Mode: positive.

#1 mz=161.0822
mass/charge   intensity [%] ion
79.0292       20            C4H3N2+ (loss of C4H6N2)
93.0448       66            C5H5N2+ (loss of C3H4N2)
95.0604       20            C5H7N2+ (loss of C3H2N2)
96.0443       26
111.0554      9
119.0604      20            C7H7N2+ (loss of CH2N2)
120.0556      100           C6H6N3+ (loss of C2H3N)
121.0644      25            C6H7N3+•
134.0713      17            C7H8N3+ (loss of HCN)
161.0822      94            C8H9N4+ (precursor)
ID: The ion is C8H9N4+. RT = 0.3 min

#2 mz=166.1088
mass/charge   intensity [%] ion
110.0598      5
120.0807      20
125.0821      100           C5H9N4+ (loss of C2H3N)
126.0864      5
149.0824      14            C7H9N4+ (loss of NH3)
166.1087      24            C7H12N5+ (precursor)
ID: The ion is C7H12N5+. RT = 0.3 min

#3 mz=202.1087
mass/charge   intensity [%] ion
120.0555      10            C6H6N3+ (loss of C4H6N2)
161.0823      100           C8H9N4+ (loss of C2H3N)
162.0860      8
179.0925      40
202.1086      7             C10H12N5+ (precursor)
ID: The ion is C10H12N5+. RT = 0.3 min

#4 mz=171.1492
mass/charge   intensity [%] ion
83.0856       19            C6H11+ (loss of C3H8N2O)
89.0711       71            C3H9N2O+ (loss of C6H10)
90.0741       5
111.0436      5
125.0968      5             C8H13O+ (loss of CH6N2)
171.1492      100           C9H19N2O+ (precursor)
ID: Ion C9H19N2O+, likely [M+H]+ of C9H18N2O; structure open. RT = 0.4 min

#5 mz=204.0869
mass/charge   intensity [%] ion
84.0444       56            C4H6NO+
96.0443       11            C5H6NO+
98.0600       10            C5H8NO+
126.0549      90            C6H8NO2+ (loss of C2H6O3)
138.0549      100           C7H8NO2+ (loss of CH6O3)
139.0583      13
144.0655      35            C6H10NO3+ (loss of C2H4O2)
168.0650      14            C8H10NO3+ (loss of 2 H2O)
186.0757      10            C8H12NO4+ (loss of H2O)
204.0863      14            C8H14NO5+ (precursor)
ID: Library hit: N-acetylglucosamine; C8H15NO6; [M+H-H2O]+; CC(=O)NC1C(O)OC(CO)C(O)C1O. The spectrum does not separate it from N-Acetyl-D-Mannosamine (CC(O)=NC(C=O)C(O)C(O)C(O)CO). Class: Organic oxygen compounds > Organooxygen compounds. RT = 0.5 min

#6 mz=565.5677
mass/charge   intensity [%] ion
264.2688      25            C18H34N+
281.2950      35            C18H37N2+
282.2784      100           C18H36NO+
283.2818      20
299.3051      18            C18H39N2O+
309.3256      28            C20H41N2+
310.3090      94
311.3129      21
327.3368      19            C20H43N2O+
565.5628      12            C36H73N2O2+ (precursor)
ID: Ion C36H73N2O2+, likely [M+H]+ of C36H72N2O2; structure open. Likely class: Fatty Acyls. RT = 0.7 min.
Chance of each structure for C36H72N2O2 [M+H]+: N-[2-(hexadecanoylamino)ethyl]octadecanamide, CCCCCCCCCCCCCCCCCC(=O)NCCNC(=O)CCCCCCCCCCCCCCC (0.56); something else (0.44)

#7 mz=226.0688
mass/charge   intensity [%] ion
84.0445       14            C4H6NO+
86.0599       13            C4H8NO+
86.0964       15            C5H12N+
117.9795      11
126.0549      37            C6H8NO2+
148.0370      30            C6H7NNaO2+ (loss of C2H6O3)
161.9697      19
178.0606      14
186.0757      24            C8H12NO4+ (loss of HNaO)
226.0680      100           C8H13NNaO5+ (precursor)
ID: The ion is C8H13NNaO5+. This ion alone may not settle the call. RT = 0.7 min

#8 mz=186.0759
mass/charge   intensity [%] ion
84.0445       60            C4H6NO+
98.0600       5             C5H8NO+ (loss of C3H4O3)
124.0392      4             C6H6NO2+ (loss of C2H6O2)
126.0549      100           C6H8NO2+ (loss of C2H4O2)
127.0584      10
138.0549      9             C7H8NO2+ (loss of CH4O2)
144.0655      13            C6H10NO3+ (loss of C2H2O)
168.0657      5             C8H10NO3+ (loss of H2O)
186.0760      12            C8H12NO4+ (precursor)
ID: The ion is C8H12NO4+. RT = 0.8 min

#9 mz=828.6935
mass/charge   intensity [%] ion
252.2687      18            C17H34N+
264.2684      100           C18H34N+
265.2719      18
282.2782      10            C18H36NO+
618.6155      4
630.6182      12            C42H80NO2+
631.6214      10
648.6247      5
ID: Lipid HexCer 42:1;O3 (C48H93NO9, [M+H]+); chains and positions are not fixed. RT = 0.8 min

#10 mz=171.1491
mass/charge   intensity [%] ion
83.0857       6             C6H11+ (loss of C3H8N2O)
89.0710       76            C3H9N2O+ (loss of C6H10)
100.1120      100           C6H14N+ (loss of C3H5NO)
101.1156      5
171.1492      88            C9H19N2O+ (precursor)
ID: Ion C9H19N2O+, likely [M+H]+ of C9H18N2O; structure open. RT = 1.0 min.
Chance of each structure for C9H18N2O [M+H]+: 1-Cyclohexyl-3-ethylurea, CCNC(=O)NC1CCCCC1 (0.17); 2-amino-N-cyclohexylpropanamide, CC(N)C(=O)NC1CCCCC1 (0.07); something else (0.76)

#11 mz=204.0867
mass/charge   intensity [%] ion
84.0444       46            C4H6NO+
126.0549      100           C6H8NO2+ (loss of C2H6O3)
127.0584      11
186.0760      18            C8H12NO4+ (loss of H2O)
ID: The ion is C8H14NO5+. Likely class: Organooxygen compounds. RT = 1.0 min

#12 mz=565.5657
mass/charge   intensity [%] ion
134.9227      5
281.2944      31            C18H37N2+
282.2781      100           C18H36NO+
283.2812      19
299.3057      27            C18H39N2O+
300.3095      5
309.3253      31            C20H41N2+
310.3088      84
311.3142      23
327.3377      9             C20H43N2O+
ID: Ion C36H73N2O2+, likely [M+H]+ of C36H72N2O2; structure open. Likely class: Fatty Acyls. RT = 1.2 min.
Chance of each structure for C36H72N2O2 [M+H]+: N-[2-(hexadecanoylamino)ethyl]octadecanamide, CCCCCCCCCCCCCCCCCC(=O)NCCNC(=O)CCCCCCCCCCCCCCC (0.56); something else (0.44)

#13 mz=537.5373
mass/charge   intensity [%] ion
264.2677      19            C18H34N+
281.2943      28            C18H37N2+
282.2783      100           C18H36NO+
283.2814      20
299.3055      19            C18H39N2O+
300.3079      4
537.5330      9             C34H69N2O2+ (precursor)
ID: Ion C34H69N2O2+, likely [M+H]+ of C34H68N2O2; structure open. Likely class: Fatty Acyls. RT = 1.2 min.
Chance of each structure for C34H68N2O2 [M+H]+: N-[2-(hexadecanoylamino)ethyl]hexadecanamide, CCCCCCCCCCCCCCCC(=O)NCCNC(=O)CCCCCCCCCCCCCCC (0.60); something else (0.40)

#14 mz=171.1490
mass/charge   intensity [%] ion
83.0856       7             C6H11+ (loss of C3H8N2O)
84.0443       4             C4H6NO+ (loss of C5H13N)
89.0710       71            C3H9N2O+ (loss of C6H10)
98.0965       8             C6H12N+ (loss of C3H7NO)
100.1121      78            C6H14N+ (loss of C3H5NO)
126.0912      19            C7H12NO+ (loss of C2H7N)
131.1677      4
154.0863      13
154.8588      4
171.1491      100           C9H19N2O+ (precursor)
ID: Ion C9H19N2O+, likely [M+H]+ of C9H18N2O; structure open. RT = 1.2 min.
Chance of each structure for C9H18N2O [M+H]+: 1-Cyclohexyl-3-ethylurea, CCNC(=O)NC1CCCCC1 (0.16); 2-amino-N-cyclohexylpropanamide, CC(N)C(=O)NC1CCCCC1 (0.07); something else (0.77)

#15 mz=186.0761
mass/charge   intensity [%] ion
84.0445       52            C4H6NO+
126.0549      100           C6H8NO2+ (loss of C2H4O2)
127.0584      11
138.0548      5             C7H8NO2+ (loss of CH4O2)
144.0657      6             C6H10NO3+ (loss of C2H2O)
186.0761      17            C8H12NO4+ (precursor)
ID: The ion is C8H12NO4+. RT = 1.3 min

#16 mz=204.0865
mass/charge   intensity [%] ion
84.0445       49            C4H6NO+
126.0549      100           C6H8NO2+ (loss of C2H6O3)
127.0584      8
136.0618      14
138.0549      8             C7H8NO2+ (loss of CH6O3)
148.0620      4
186.0762      16            C8H12NO4+ (loss of H2O)
ID: The ion is C8H14NO5+. Likely class: Organooxygen compounds. RT = 1.3 min

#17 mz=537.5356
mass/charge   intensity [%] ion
264.2679      20            C18H34N+
281.2948      33            C18H37N2+
282.2782      100           C18H36NO+
283.2817      20
299.3062      21            C18H39N2O+
537.5323      5             C34H69N2O2+ (precursor)
ID: Ion C34H69N2O2+, likely [M+H]+ of C34H68N2O2; structure open. Likely class: Fatty Acyls. RT = 1.5 min.
Chance of each structure for C34H68N2O2 [M+H]+: N-[2-(hexadecanoylamino)ethyl]hexadecanamide, CCCCCCCCCCCCCCCC(=O)NCCNC(=O)CCCCCCCCCCCCCCC (0.60); something else (0.40)

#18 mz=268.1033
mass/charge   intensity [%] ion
136.0618      100           C5H6N5+ protonated adenine
137.0457      77            C5H5N4O+
152.0567      6             C5H6N5O+
226.9416      9
268.1033      14            C10H14N5O4+ (precursor)
ID: C10H13N5O4, seen as [M+H]+; assigned to Adenosine, Nc1ncnc2c1ncn2C1OC(CO)C(O)C1O. Likely class: Purine nucleosides. RT = 1.5 min.
Chance of each structure for C10H13N5O4 [M+H]+: Adenosine, Nc1ncnc2c1ncn2C1OC(CO)C(O)C1O (0.90); something else (0.10)

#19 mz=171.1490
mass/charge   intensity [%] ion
83.0855       7             C6H11+ (loss of C3H8N2O)
89.0710       62            C3H9N2O+ (loss of C6H10)
90.8939       3
100.1121      59            C6H14N+ (loss of C3H5NO)
109.0644      4
109.1012      4             C8H13+ (loss of CH6N2O)
120.0337      3
143.9634      3
154.0862      5
171.1491      100           C9H19N2O+ (precursor)
ID: Ion C9H19N2O+, likely [M+H]+ of C9H18N2O; structure open. RT = 1.5 min.
Chance of each structure for C9H18N2O [M+H]+: 1-Cyclohexyl-3-ethylurea, CCNC(=O)NC1CCCCC1 (0.16); 2-amino-N-cyclohexylpropanamide, CC(N)C(=O)NC1CCCCC1 (0.07); something else (0.77)

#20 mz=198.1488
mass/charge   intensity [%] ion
98.0963       23            C6H12N+
100.0755      14            C5H10NO+ (loss of C6H10O)
101.0597      21            C5H9O2+ (loss of C6H11N)
121.1010      18            C9H13+ (loss of C2H7NO2)
122.0966      4             C8H12N+ (loss of C3H8O2)
123.0803      100           C8H11O+ (loss of C3H9NO)
124.0836      11
141.0910      21            C8H13O2+ (loss of C3H7N)
181.1221      13            C11H17O2+ (loss of NH3)
198.1486      50            C11H20NO2+ (precursor)
ID: The ion is C11H20NO2+. RT = 1.7 min

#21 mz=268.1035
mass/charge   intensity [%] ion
136.0617      100           C5H6N5+ protonated adenine
137.0458      16            C5H5N4O+
137.0660      6
268.1035      14            C10H14N5O4+ (precursor)
ID: C10H13N5O4, seen as [M+H]+; assigned to Adenosine, Nc1ncnc2c1ncn2C1OC(CO)C(O)C1O. Likely class: Purine nucleosides. RT = 1.8 min.
Chance of each structure for C10H13N5O4 [M+H]+: Adenosine, Nc1ncnc2c1ncn2C1OC(CO)C(O)C1O (0.92); something else (0.08)

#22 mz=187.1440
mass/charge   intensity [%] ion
86.0965       62            C5H12N+
128.1068      77            C7H14NO+ (loss of C2H5NO)
129.1111      9
145.1335      100           C7H17N2O+ (loss of C2H2O)
146.1372      14
187.1435      24            C9H19N2O2+ (precursor)
ID: Level 2: N-(5-acetamidopentyl)acetamide | C9H18N2O2 | [M+H]+ | CC(=O)NCCCCCNC(C)=O. Class: Carboxylic acids and derivatives. RT = 2.0 min

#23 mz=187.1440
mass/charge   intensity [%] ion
86.0965       72            C5H12N+
87.1000       8
116.9516      8
118.9675      9
119.9753      9
128.1069      90            C7H14NO+ (loss of C2H5NO)
129.1102      10
145.1335      100           C7H17N2O+ (loss of C2H2O)
146.1376      12
187.1439      30            C9H19N2O2+ (precursor)
ID: C9H18N2O2, seen as [M+H]+. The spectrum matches N-(5-acetamidopentyl)acetamide, CC(=O)NCCCCCNC(C)=O (MSI level 2). Class: Organic acids and derivatives / Carboxylic acids and derivatives. RT = 2.2 min

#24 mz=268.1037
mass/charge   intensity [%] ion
136.0617      100           C5H6N5+ protonated adenine
137.0458      21            C5H5N4O+
137.0662      6
268.1036      15            C10H14N5O4+ (precursor)
ID: C10H13N5O4, seen as [M+H]+; assigned to Adenosine, Nc1ncnc2c1ncn2C1OC(CO)C(O)C1O. Likely class: Purine nucleosides. RT = 2.3 min.
Chance of each structure for C10H13N5O4 [M+H]+: Adenosine, Nc1ncnc2c1ncn2C1OC(CO)C(O)C1O (0.92); something else (0.08)

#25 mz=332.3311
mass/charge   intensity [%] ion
91.0542       46            C7H7+
136.0620      5
149.0599      4
216.0886      16
238.0924      3
240.2684      32            C16H34N+ (loss of C7H8)
241.2703      5
332.3315      100           C23H42N+ (precursor)
ID: The ion is C23H42N+. Likely class: Benzene and substituted derivatives. RT = 2.6 min

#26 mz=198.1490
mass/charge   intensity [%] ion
98.0965       25            C6H12N+
100.0756      19            C5H10NO+ (loss of C6H10O)
101.0598      25            C5H9O2+ (loss of C6H11N)
121.1014      43            C9H13+ (loss of C2H7NO2)
122.0965      18            C8H12N+ (loss of C3H8O2)
123.0804      100           C8H11O+ (loss of C3H9NO)
124.0839      7
141.0908      26            C8H13O2+ (loss of C3H7N)
181.1218      8             C11H17O2+ (loss of NH3)
198.1487      77            C11H20NO2+ (precursor)
ID: The ion is C11H20NO2+. RT = 2.7 min

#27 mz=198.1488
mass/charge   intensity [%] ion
98.0964       19            C6H12N+
101.0596      24            C5H9O2+ (loss of C6H11N)
121.1011      26            C9H13+ (loss of C2H7NO2)
122.0964      16            C8H12N+ (loss of C3H8O2)
123.0803      100           C8H11O+ (loss of C3H9NO)
124.0835      11
141.0907      24            C8H13O2+ (loss of C3H7N)
181.0756      17
181.1219      14            C11H17O2+ (loss of NH3)
198.1485      53            C11H20NO2+ (precursor)
ID: The ion is C11H20NO2+. RT = 3.0 min

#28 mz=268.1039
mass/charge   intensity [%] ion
112.0505      100           C4H6N3O+
143.0816      4             C6H11N2O2+
152.0566      46            C5H6N5O+
268.1042      11            C10H14N5O4+ (precursor)
ID: Ion formula probably C10H14N5O4+. RT = 3.3 min

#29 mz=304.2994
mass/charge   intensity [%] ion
82.9763       3
91.0541       51            C7H7+
95.8635       2
99.8872       2
122.0809      3
212.2369      29            C14H30N+ (loss of C7H8)
263.9450      4
304.3002      100           C21H38N+ (precursor)
ID: Benzododecinium, CCCCCCCCCCCC[N+](C)(C)Cc1ccccc1 or a close isomer (C21H38N, [M]+). Likely class: Benzene and substituted derivatives. RT = 3.4 min.
Chance of each structure for C21H38N [M]+: Benzododecinium, CCCCCCCCCCCC[N+](C)(C)Cc1ccccc1 (0.46); something else (0.54)

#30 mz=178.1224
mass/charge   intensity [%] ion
88.0216       5
91.0544       13            C7H7+ (loss of C4H9NO)
111.9684      3
119.0492      40            C8H7O+ (loss of C3H9N)
128.9509      4
155.9742      3
165.9121      3
178.1224      100           C11H16NO+ (precursor)
ID: The ion is C11H16NO+. RT = 3.4 min

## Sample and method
Sample origin: Homo sapiens
Instrument: Q Exactive
Preparation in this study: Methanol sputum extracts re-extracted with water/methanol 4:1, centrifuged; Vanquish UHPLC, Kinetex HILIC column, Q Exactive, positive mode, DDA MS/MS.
Aspergillus reads: present
Treatment: tobramycin
Extract: methanol, then water/methanol 4:1
Material: sputum
Clinical group: cystic fibrosis
Method: HILIC positive DDA Q Exactive
Title: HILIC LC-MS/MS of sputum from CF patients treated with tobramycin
Keywords: Cystic fibrosis, HILIC, Sputum
Accession: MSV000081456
